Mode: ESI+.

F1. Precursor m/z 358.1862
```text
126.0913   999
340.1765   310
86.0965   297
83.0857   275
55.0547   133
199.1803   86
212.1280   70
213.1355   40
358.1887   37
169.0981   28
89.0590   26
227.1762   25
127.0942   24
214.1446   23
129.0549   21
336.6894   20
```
Precursor ion composition C17H28NO7+; no structure assigned. RT 192 s.
Fragment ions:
  m/z 358.1887 C17H28NO7+ precursor
  m/z 340.1765 C17H26NO6+ (loss of H2O)
  m/z 212.1280 C11H18NO3+
  m/z 126.0913 C7H12NO+
  m/z 86.0965 C5H12N+
  m/z 83.0857 C6H11+
  m/z 55.0547 C4H7+

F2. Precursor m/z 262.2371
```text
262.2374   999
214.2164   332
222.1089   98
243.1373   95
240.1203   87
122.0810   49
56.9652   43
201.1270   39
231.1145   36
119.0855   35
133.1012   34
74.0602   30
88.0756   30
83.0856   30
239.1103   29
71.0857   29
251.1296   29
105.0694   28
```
Ion formula C14H32NO3+; adduct and structure open. (p = 0.92). RT 262 s.
Candidates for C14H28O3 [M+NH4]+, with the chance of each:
  0.09 2-hydroxymyristate, CCCCCCCCCCCCC(O)C(=O)O
  0.05 hydroxytetradecanoate, CCCCCCCCCCCC(O)CC(=O)O
  0.86 not listed
Fragment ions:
  m/z 262.2374 C14H32NO3+ precursor
  m/z 214.2164 C13H28NO+ (loss of CH4O2)
  m/z 133.1012 C10H13+
  m/z 122.0810 C4H12NO3+
  m/z 119.0855 C9H11+
  m/z 105.0694 C8H9+
  m/z 88.0756 C4H10NO+
  m/z 83.0856 C6H11+
  m/z 74.0602 C3H8NO+
  m/z 71.0857 C5H11+

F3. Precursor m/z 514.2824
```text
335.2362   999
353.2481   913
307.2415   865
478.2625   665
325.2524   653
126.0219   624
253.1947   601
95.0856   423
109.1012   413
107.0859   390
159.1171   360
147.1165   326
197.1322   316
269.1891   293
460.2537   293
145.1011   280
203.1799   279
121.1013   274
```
Likely formula C26H43NO7S ([M+H]+, ion C26H44NO7S+). Likely class: Steroids and steroid derivatives. (p = 0.96). RT 232 s.
Candidates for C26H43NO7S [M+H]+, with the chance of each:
  0.20 CC(=CCC(=O)NCCS(=O)(=O)O)C1CCC2C3C(O)C(O)C4CC(O)CCC4(C)C3CCC12C (in silico)
  0.03 CC(C=CC(=O)NCCS(=O)(=O)O)C1CCC2C3C(O)CC4CC(O)CCC4(C)C3CC(O)C12C (in silico)
  0.77 not listed
Fragment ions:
  m/z 478.2625 C26H40NO5S+ (loss of 2 H2O)
  m/z 353.2481 C24H33O2+
  m/z 335.2362 C24H31O+
  m/z 325.2524 C23H33O+
  m/z 307.2415 C23H31+
  m/z 269.1891 C19H25O+
  m/z 253.1947 C19H25+
  m/z 203.1799 C15H23+
  m/z 197.1322 C15H17+
  m/z 159.1171 C12H15+
  m/z 147.1165 C11H15+
  m/z 145.1011 C11H13+
  m/z 126.0219 C2H8NO3S+
  m/z 121.1013 C9H13+
  m/z 109.1012 C8H13+
  m/z 107.0859 C8H11+
  m/z 95.0856 C7H11+

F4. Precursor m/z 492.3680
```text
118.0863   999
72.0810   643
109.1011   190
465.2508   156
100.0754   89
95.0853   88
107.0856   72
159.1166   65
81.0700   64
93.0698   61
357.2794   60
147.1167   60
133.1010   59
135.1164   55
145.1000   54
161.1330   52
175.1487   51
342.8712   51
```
Best ion formula, uncertain: C29H50NO5+. (p = 0.88). RT 286 s.
Fragment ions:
  m/z 357.2794 C24H37O2+
  m/z 175.1487 C13H19+
  m/z 161.1330 C12H17+
  m/z 159.1166 C12H15+
  m/z 147.1167 C11H15+
  m/z 135.1164 C10H15+
  m/z 133.1010 C10H13+
  m/z 118.0863 C5H12NO2+
  m/z 109.1011 C8H13+
  m/z 107.0856 C8H11+
  m/z 100.0754 C5H10NO+
  m/z 95.0853 C7H11+
  m/z 93.0698 C7H9+
  m/z 81.0700 C6H9+
  m/z 72.0810 C4H10N+

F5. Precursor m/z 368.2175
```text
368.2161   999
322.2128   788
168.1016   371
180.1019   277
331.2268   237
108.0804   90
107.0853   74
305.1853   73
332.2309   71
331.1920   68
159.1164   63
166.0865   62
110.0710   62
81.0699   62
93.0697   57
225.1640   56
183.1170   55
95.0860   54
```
Likely formula C18H29N3O5 ([M+H]+, ion C18H30N3O5+). Likely class: Carboxylic acids and derivatives. (p = 0.76). RT 203 s.
Fragment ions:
  m/z 368.2161 C18H30N3O5+ precursor
  m/z 322.2128 C17H28N3O3+ (loss of CH2O2)
  m/z 305.1853 C17H25N2O3+ (loss of CH5NO2)
  m/z 225.1640 C17H21+
  m/z 183.1170 C14H15+
  m/z 180.1019 C10H14NO2+
  m/z 168.1016 C9H14NO2+
  m/z 166.0865 C9H12NO2+
  m/z 159.1164 C12H15+
  m/z 110.0710 C5H8N3+
  m/z 108.0804 C7H10N+
  m/z 107.0853 C8H11+
  m/z 95.0860 C7H11+
  m/z 93.0697 C7H9+
  m/z 81.0699 C6H9+

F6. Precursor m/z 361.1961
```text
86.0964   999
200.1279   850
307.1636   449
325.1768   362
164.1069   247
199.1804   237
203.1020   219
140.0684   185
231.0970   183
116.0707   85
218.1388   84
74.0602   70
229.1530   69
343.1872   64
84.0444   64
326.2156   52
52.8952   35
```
Likely formula C16H28N2O7 ([M+H]+, ion C16H29N2O7+). (p = 0.77). RT 64 s.
Fragment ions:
  m/z 343.1872 C16H27N2O6+ (loss of H2O)
  m/z 325.1768 C16H25N2O5+ (loss of 2 H2O)
  m/z 231.0970 C9H15N2O5+
  m/z 218.1388 C10H20NO4+
  m/z 203.1020 C8H15N2O4+
  m/z 200.1279 C10H18NO3+
  m/z 199.1804 C11H23N2O+
  m/z 164.1069 C10H14NO+
  m/z 116.0707 C5H10NO2+
  m/z 86.0964 C5H12N+
  m/z 84.0444 C4H6NO+
  m/z 74.0602 C3H8NO+

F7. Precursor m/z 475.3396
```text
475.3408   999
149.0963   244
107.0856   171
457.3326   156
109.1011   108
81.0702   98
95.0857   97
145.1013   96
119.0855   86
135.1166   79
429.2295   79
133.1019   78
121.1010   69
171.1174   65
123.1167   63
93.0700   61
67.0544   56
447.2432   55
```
Likely formula C27H48O5 ([M+Na]+, ion C27H48NaO5+). Likely class: Steroids and steroid derivatives. This ion alone may not settle the call. (p = 0.90). RT 304 s.
Fragment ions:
  m/z 475.3408 C27H48NaO5+ precursor
  m/z 171.1174 C13H15+
  m/z 149.0963 C10H13O+
  m/z 145.1013 C11H13+
  m/z 135.1166 C10H15+
  m/z 133.1019 C10H13+
  m/z 123.1167 C9H15+
  m/z 121.1010 C9H13+
  m/z 119.0855 C9H11+
  m/z 109.1011 C8H13+
  m/z 107.0856 C8H11+
  m/z 95.0857 C7H11+
  m/z 93.0700 C7H9+
  m/z 81.0702 C6H9+
  m/z 67.0544 C5H7+

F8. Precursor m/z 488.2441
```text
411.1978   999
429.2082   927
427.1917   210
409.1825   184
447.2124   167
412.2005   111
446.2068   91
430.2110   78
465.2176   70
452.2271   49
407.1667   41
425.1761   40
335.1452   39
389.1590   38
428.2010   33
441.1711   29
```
No confident match or formula. RT 343 s.

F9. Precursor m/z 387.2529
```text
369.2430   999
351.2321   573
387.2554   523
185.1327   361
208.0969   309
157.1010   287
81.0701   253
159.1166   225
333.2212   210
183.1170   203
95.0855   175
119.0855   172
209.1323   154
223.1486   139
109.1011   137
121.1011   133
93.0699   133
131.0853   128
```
No confident match or formula. RT 218 s.

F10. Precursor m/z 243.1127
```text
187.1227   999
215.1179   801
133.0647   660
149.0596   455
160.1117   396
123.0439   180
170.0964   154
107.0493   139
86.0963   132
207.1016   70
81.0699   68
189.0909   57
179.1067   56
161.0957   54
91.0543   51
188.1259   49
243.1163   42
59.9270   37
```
Ion formula C14H15N2O2+; adduct and structure open. (p = 0.99). RT 165 s.
Fragment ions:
  m/z 215.1179 C13H15N2O+ (loss of CO)
  m/z 189.0909 C12H13O2+ (loss of C2H2N2)
  m/z 187.1227 C12H15N2+ (loss of C2O2)
  m/z 170.0964 C12H12N+ (loss of C2H3NO2)
  m/z 161.0957 C11H13O+ (loss of C3H2N2O)
  m/z 160.1117 C11H14N+ (loss of C3HNO2)
  m/z 149.0596 C9H9O2+ (loss of C5H6N2)
  m/z 133.0647 C9H9O+
  m/z 123.0439 C7H7O2+
  m/z 107.0493 C7H7O+
  m/z 91.0543 C7H7+
  m/z 81.0699 C6H9+

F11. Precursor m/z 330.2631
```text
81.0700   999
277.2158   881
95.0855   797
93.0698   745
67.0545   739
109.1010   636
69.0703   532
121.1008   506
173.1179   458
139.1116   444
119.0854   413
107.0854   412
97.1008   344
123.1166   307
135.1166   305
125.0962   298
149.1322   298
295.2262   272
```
Ion formula C18H36NO4+; adduct and structure open. (p = 1.00). RT 333 s.
Fragment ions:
  m/z 295.2262 C18H31O3+ (loss of H2O + NH3)
  m/z 277.2158 C18H29O2+ (loss of 2 H2O + NH3)
  m/z 173.1179 C9H17O3+
  m/z 149.1322 C11H17+
  m/z 139.1116 C9H15O+
  m/z 135.1166 C10H15+
  m/z 125.0962 C8H13O+
  m/z 123.1166 C9H15+
  m/z 121.1008 C9H13+
  m/z 119.0854 C9H11+
  m/z 109.1010 C8H13+
  m/z 107.0854 C8H11+
  m/z 97.1008 C7H13+
  m/z 95.0855 C7H11+
  m/z 93.0698 C7H9+
  m/z 81.0700 C6H9+
  m/z 69.0703 C5H9+
  m/z 67.0545 C5H7+

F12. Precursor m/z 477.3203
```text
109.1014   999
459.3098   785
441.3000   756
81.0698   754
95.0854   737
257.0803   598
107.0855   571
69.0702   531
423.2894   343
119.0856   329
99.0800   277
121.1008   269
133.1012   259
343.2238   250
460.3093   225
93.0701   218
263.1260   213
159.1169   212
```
Unknown. RT 237 s.

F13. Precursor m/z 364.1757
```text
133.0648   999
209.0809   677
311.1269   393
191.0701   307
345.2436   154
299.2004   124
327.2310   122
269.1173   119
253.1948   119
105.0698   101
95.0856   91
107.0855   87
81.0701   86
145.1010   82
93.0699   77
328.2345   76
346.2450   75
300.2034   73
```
Likely formula C19H22O6 ([M+NH4]+, ion C19H26NO6+). (p = 0.94). RT 212 s.
Fragment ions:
  m/z 311.1269 C19H19O4+ (loss of 2 H2O + NH3)
  m/z 269.1173 C17H17O3+ (loss of C2H9NO3)
  m/z 209.0809 C11H13O4+
  m/z 191.0701 C11H11O3+
  m/z 145.1010 C11H13+
  m/z 133.0648 C9H9O+
  m/z 107.0855 C8H11+
  m/z 105.0698 C8H9+
  m/z 95.0856 C7H11+
  m/z 93.0699 C7H9+
  m/z 81.0701 C6H9+

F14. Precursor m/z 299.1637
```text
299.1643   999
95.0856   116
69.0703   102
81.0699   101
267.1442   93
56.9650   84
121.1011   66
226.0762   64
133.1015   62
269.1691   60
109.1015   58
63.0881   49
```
Ion formula C19H23O3+; adduct and structure open. (p = 0.92). RT 286 s.
Fragment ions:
  m/z 299.1643 C19H23O3+ precursor
  m/z 133.1015 C10H13+
  m/z 121.1011 C9H13+
  m/z 109.1015 C8H13+
  m/z 95.0856 C7H11+
  m/z 81.0699 C6H9+
  m/z 69.0703 C5H9+

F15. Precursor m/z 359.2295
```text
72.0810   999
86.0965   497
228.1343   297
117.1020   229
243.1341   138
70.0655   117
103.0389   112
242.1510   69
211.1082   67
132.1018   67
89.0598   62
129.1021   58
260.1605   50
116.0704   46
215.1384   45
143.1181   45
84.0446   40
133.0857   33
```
Likely formula C16H30N4O5 ([M+H]+, ion C16H31N4O5+). (p = 0.92). RT 134 s.
Fragment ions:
  m/z 260.1605 C11H22N3O4+ (loss of C5H9NO)
  m/z 243.1341 C11H19N2O4+
  m/z 228.1343 C10H18N3O3+
  m/z 215.1384 C10H19N2O3+
  m/z 211.1082 C10H15N2O3+
  m/z 143.1181 C7H15N2O+
  m/z 132.1018 C6H14NO2+
  m/z 129.1021 C6H13N2O+
  m/z 117.1020 C5H13N2O+
  m/z 116.0704 C5H10NO2+
  m/z 103.0389 C4H7O3+
  m/z 89.0598 C4H9O2+
  m/z 86.0965 C5H12N+
  m/z 84.0446 C4H6NO+
  m/z 72.0810 C4H10N+
  m/z 70.0655 C4H8N+

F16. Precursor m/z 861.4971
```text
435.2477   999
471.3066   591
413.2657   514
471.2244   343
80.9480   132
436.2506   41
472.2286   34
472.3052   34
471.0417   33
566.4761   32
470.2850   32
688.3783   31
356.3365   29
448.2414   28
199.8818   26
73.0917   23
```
No confident match or formula. RT 324 s.

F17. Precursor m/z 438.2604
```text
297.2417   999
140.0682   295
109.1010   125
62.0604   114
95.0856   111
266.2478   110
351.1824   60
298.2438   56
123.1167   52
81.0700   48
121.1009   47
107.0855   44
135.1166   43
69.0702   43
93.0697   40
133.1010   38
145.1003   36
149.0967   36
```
Level 3: LPE 15:1 | C20H40NO7P | [M+H]+. RT 340 s.
Fragment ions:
  m/z 297.2417 C18H33O3+
  m/z 266.2478 C17H32NO+
  m/z 135.1166 C10H15+
  m/z 123.1167 C9H15+
  m/z 121.1009 C9H13+
  m/z 109.1010 C8H13+
  m/z 107.0855 C8H11+
  m/z 95.0856 C7H11+
  m/z 93.0697 C7H9+
  m/z 81.0700 C6H9+
  m/z 69.0702 C5H9+
  m/z 62.0604 C2H8NO+

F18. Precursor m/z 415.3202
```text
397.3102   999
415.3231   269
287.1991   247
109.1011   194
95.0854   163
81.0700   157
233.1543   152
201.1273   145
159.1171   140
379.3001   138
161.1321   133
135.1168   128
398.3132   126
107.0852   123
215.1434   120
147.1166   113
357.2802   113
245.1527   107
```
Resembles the [M+H]+ spectrum of 3-hydroxy-5-cholestenoic acid (CC(CCCC(C)C1CCC2C3CC=C4CC(O)CCC4(C)C3CCC12C)C(=O)O, m/z 417.3363); the precursor differs by -H2. (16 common, 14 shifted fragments) So [M+H]+ of C27H42O3. The scaffold is a hypothesis. RT 306 s.
Fragment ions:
  m/z 415.3231 C27H43O3+ precursor
  m/z 397.3102 C27H41O2+ (loss of H2O)
  m/z 379.3001 C27H39O+ (loss of 2 H2O)
  m/z 233.1543 C15H21O2+
  m/z 161.1321 C12H17+
  m/z 159.1171 C12H15+
  m/z 147.1166 C11H15+
  m/z 135.1168 C10H15+
  m/z 109.1011 C8H13+
  m/z 107.0852 C8H11+
  m/z 95.0854 C7H11+
  m/z 81.0700 C6H9+

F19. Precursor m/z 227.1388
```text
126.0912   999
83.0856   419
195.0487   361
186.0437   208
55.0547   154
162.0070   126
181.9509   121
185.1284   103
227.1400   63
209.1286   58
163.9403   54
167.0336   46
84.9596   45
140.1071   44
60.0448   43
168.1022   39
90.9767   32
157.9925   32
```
Ion formula C11H19N2O3+; adduct and structure open. (p = 0.99). RT 160 s.
Fragment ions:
  m/z 227.1400 C11H19N2O3+ precursor
  m/z 209.1286 C11H17N2O2+ (loss of H2O)
  m/z 185.1284 C9H17N2O2+ (loss of C2H2O)
  m/z 140.1071 C8H14NO+ (loss of C3H5NO2)
  m/z 126.0912 C7H12NO+
  m/z 83.0856 C6H11+
  m/z 60.0448 C2H6NO+
  m/z 55.0547 C4H7+

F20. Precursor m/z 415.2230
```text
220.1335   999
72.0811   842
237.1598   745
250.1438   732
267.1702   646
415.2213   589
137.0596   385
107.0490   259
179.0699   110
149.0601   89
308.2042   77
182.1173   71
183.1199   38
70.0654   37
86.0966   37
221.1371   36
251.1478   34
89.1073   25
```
Likely formula C23H30N2O5 ([M+H]+, ion C23H31N2O5+). Likely class: Phenols. (p = 0.97). RT 201 s.
Candidates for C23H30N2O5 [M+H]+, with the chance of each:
  0.20 COc1cc(CCC(=O)NCCCCNC(=O)CCc2ccc(O)cc2)ccc1O (in silico)
  0.80 not listed
Fragment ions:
  m/z 415.2213 C23H31N2O5+ precursor
  m/z 267.1702 C14H23N2O3+
  m/z 250.1438 C14H20NO3+
  m/z 237.1598 C13H21N2O2+
  m/z 220.1335 C13H18NO2+
  m/z 182.1173 C10H16NO2+
  m/z 179.0699 C10H11O3+
  m/z 149.0601 C9H9O2+
  m/z 137.0596 C8H9O2+
  m/z 107.0490 C7H7O+
  m/z 72.0811 C4H10N+

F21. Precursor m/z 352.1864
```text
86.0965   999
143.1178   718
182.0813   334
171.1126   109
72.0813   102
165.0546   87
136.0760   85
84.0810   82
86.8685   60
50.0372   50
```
Likely formula C17H25N3O5 ([M+H]+, ion C17H26N3O5+). Likely class: Polypeptides. (p = 0.98). RT 117 s.
Candidates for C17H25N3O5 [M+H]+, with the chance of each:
  0.47 Ile-Gly-Tyr, CCC(C)C(N)C(=O)NCC(=O)NC(Cc1ccc(O)cc1)C(=O)O
  0.05 Gly-Leu-Tyr, CC(C)CC(NC(=O)CN)C(=O)NC(Cc1ccc(O)cc1)C(=O)O
  0.03 Leu-Gly-Tyr, CC(C)CC(N)C(=O)NCC(=O)NC(Cc1ccc(O)cc1)C(=O)O
  0.45 not listed
Fragment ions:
  m/z 182.0813 C9H12NO3+
  m/z 171.1126 C8H15N2O2+
  m/z 165.0546 C9H9O3+
  m/z 143.1178 C7H15N2O+
  m/z 136.0760 C8H10NO+
  m/z 86.0965 C5H12N+
  m/z 84.0810 C5H10N+
  m/z 72.0813 C4H10N+

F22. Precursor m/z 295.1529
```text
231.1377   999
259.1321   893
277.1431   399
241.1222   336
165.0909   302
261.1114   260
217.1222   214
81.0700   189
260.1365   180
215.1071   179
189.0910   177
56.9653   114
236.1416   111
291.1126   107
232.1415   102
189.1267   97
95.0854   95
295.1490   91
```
Likely formula C16H22O5 ([M+H]+, ion C16H23O5+). (p = 0.75). RT 248 s.
Candidates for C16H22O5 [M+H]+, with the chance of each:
  0.48 Tocopheronic acid, CC1=C(C)C(=O)C(CCC(C)(O)CCC(=O)O)=C(C)C1=O
  0.52 not listed
Fragment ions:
  m/z 277.1431 C16H21O4+ (loss of H2O)
  m/z 261.1114 C15H17O4+ (loss of CH6O)
  m/z 259.1321 C16H19O3+ (loss of 2 H2O)
  m/z 241.1222 C16H17O2+ (loss of 3 H2O)
  m/z 236.1416 C14H20O3+•
  m/z 231.1377 C15H19O2+ (loss of CH2O2 + H2O)
  m/z 217.1222 C14H17O2+ (loss of C2H6O3)
  m/z 215.1071 C14H15O2+ (loss of C2H8O3)
  m/z 189.1267 C13H17O+
  m/z 189.0910 C12H13O2+
  m/z 165.0909 C10H13O2+
  m/z 95.0854 C7H11+
  m/z 81.0700 C6H9+

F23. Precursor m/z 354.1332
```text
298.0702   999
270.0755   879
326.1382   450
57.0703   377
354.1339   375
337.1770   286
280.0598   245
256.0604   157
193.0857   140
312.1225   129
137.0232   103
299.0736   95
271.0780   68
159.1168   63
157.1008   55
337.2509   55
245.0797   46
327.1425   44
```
Ion formula C20H20NO5+; adduct and structure open. (p = 0.98). RT 275 s.
Fragment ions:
  m/z 354.1339 C20H20NO5+ precursor
  m/z 326.1382 C19H20NO4+ (loss of CO)
  m/z 312.1225 C18H18NO4+ (loss of C2H2O)
  m/z 298.0702 C16H12NO5+ (loss of C4H8)
  m/z 280.0598 C16H10NO4+ (loss of C4H10O)
  m/z 270.0755 C15H12NO4+ (loss of C5H8O)
  m/z 256.0604 C14H10NO4+ (loss of C6H10O)
  m/z 245.0797 C14H13O4+
  m/z 193.0857 C11H13O3+
  m/z 159.1168 C12H15+
  m/z 157.1008 C12H13+
  m/z 137.0232 C7H5O3+
  m/z 57.0703 C4H9+

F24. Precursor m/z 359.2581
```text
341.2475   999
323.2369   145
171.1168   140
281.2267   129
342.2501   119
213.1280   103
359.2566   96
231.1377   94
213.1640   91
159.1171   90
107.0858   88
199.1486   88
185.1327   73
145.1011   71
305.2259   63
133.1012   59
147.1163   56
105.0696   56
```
C23H38O5, [M+H-2H2O]+, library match (level 2). SMILES CC(CC(=O)O)C1CCC2C3C(O)CC4CC(O)CCC4(C)C3CC(O)C12C. RT 274 s.
Fragment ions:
  m/z 359.2566 C23H35O3+ precursor
  m/z 341.2475 C23H33O2+ (loss of H2O)
  m/z 323.2369 C23H31O+ (loss of 2 H2O)
  m/z 305.2259 C23H29+ (loss of 3 H2O)
  m/z 281.2267 C21H29+ (loss of C2H6O3)
  m/z 231.1377 C15H19O2+
  m/z 213.1640 C16H21+
  m/z 213.1280 C15H17O+
  m/z 199.1486 C15H19+
  m/z 185.1327 C14H17+
  m/z 171.1168 C13H15+
  m/z 159.1171 C12H15+
  m/z 147.1163 C11H15+
  m/z 145.1011 C11H13+
  m/z 133.1012 C10H13+
  m/z 107.0858 C8H11+
  m/z 105.0696 C8H9+

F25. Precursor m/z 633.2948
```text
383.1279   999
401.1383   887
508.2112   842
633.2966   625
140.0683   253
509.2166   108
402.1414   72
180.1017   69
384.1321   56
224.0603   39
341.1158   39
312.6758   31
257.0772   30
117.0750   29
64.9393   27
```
No confident match or formula. RT 235 s.

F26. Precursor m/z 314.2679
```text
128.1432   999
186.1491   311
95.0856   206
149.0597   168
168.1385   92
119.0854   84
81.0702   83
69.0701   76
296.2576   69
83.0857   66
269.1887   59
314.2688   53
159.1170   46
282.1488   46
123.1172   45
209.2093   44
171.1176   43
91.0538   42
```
Ion formula C18H36NO3+; adduct and structure open. (p = 0.99). RT 270 s.
Fragment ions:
  m/z 314.2688 C18H36NO3+ precursor
  m/z 296.2576 C18H34NO2+ (loss of H2O)
  m/z 186.1491 C10H20NO2+
  m/z 171.1176 C13H15+
  m/z 168.1385 C10H18NO+
  m/z 159.1170 C12H15+
  m/z 128.1432 C8H18N+
  m/z 123.1172 C9H15+
  m/z 119.0854 C9H11+
  m/z 95.0856 C7H11+
  m/z 91.0538 C7H7+
  m/z 83.0857 C6H11+
  m/z 81.0702 C6H9+
  m/z 69.0701 C5H9+

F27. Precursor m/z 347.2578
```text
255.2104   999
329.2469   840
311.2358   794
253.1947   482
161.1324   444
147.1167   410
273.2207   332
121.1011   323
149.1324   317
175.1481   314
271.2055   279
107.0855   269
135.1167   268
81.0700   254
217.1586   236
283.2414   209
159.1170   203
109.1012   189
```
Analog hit: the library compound | CC(C=CC(=O)O)C1CCC2C3CCC4CC(O)CCC4(C)C3CC(O)C12C | [M+H-H2O]+ | delta -26.0157 | -C2H2. 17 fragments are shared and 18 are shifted. Ion formula C22H35O3+. The scaffold is a hypothesis. RT 272 s.
Fragment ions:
  m/z 329.2469 C22H33O2+ (loss of H2O)
  m/z 311.2358 C22H31O+ (loss of 2 H2O)
  m/z 283.2414 C21H31+ (loss of CH2O2 + H2O)
  m/z 255.2104 C19H27+ (loss of C3H8O3)
  m/z 253.1947 C19H25+ (loss of C3H10O3)
  m/z 175.1481 C13H19+
  m/z 161.1324 C12H17+
  m/z 159.1170 C12H15+
  m/z 149.1324 C11H17+
  m/z 147.1167 C11H15+
  m/z 135.1167 C10H15+
  m/z 121.1011 C9H13+
  m/z 109.1012 C8H13+
  m/z 107.0855 C8H11+
  m/z 81.0700 C6H9+

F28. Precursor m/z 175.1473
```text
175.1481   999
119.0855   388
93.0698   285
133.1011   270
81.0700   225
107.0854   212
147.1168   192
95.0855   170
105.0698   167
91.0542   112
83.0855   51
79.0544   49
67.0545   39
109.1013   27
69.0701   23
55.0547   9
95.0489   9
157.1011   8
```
Ion formula C13H19+; adduct and structure open. (p = 1.00). RT 308 s.
Fragment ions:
  m/z 175.1481 C13H19+ precursor
  m/z 147.1168 C11H15+ (loss of C2H4)
  m/z 133.1011 C10H13+ (loss of C3H6)
  m/z 119.0855 C9H11+ (loss of C4H8)
  m/z 109.1013 C8H13+ (loss of C5H6)
  m/z 107.0854 C8H11+ (loss of C5H8)
  m/z 105.0698 C8H9+ (loss of C5H10)
  m/z 95.0855 C7H11+ (loss of C6H8)
  m/z 93.0698 C7H9+ (loss of C6H10)
  m/z 91.0542 C7H7+ (loss of C6H12)
  m/z 83.0855 C6H11+ (loss of C7H8)
  m/z 81.0700 C6H9+ (loss of C7H10)
  m/z 79.0544 C6H7+ (loss of C7H12)
  m/z 69.0701 C5H9+
  m/z 67.0545 C5H7+

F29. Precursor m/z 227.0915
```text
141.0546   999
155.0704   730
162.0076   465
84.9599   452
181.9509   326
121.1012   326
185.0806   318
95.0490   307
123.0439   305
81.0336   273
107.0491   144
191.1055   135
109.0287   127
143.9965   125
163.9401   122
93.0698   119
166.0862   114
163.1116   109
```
Ion formula C11H15O5+; adduct and structure open. (p = 0.94). RT 169 s.
Fragment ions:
  m/z 185.0806 C9H13O4+ (loss of C2H2O)
  m/z 155.0704 C8H11O3+ (loss of C3H4O2)
  m/z 141.0546 C7H9O3+ (loss of C4H6O2)
  m/z 123.0439 C7H7O2+
  m/z 121.1012 C9H13+
  m/z 109.0287 C6H5O2+
  m/z 107.0491 C7H7O+
  m/z 95.0490 C6H7O+
  m/z 93.0698 C7H9+
  m/z 81.0336 C5H5O+

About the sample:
Species: Rattus norvegicus
Instrument: maXis
Sample: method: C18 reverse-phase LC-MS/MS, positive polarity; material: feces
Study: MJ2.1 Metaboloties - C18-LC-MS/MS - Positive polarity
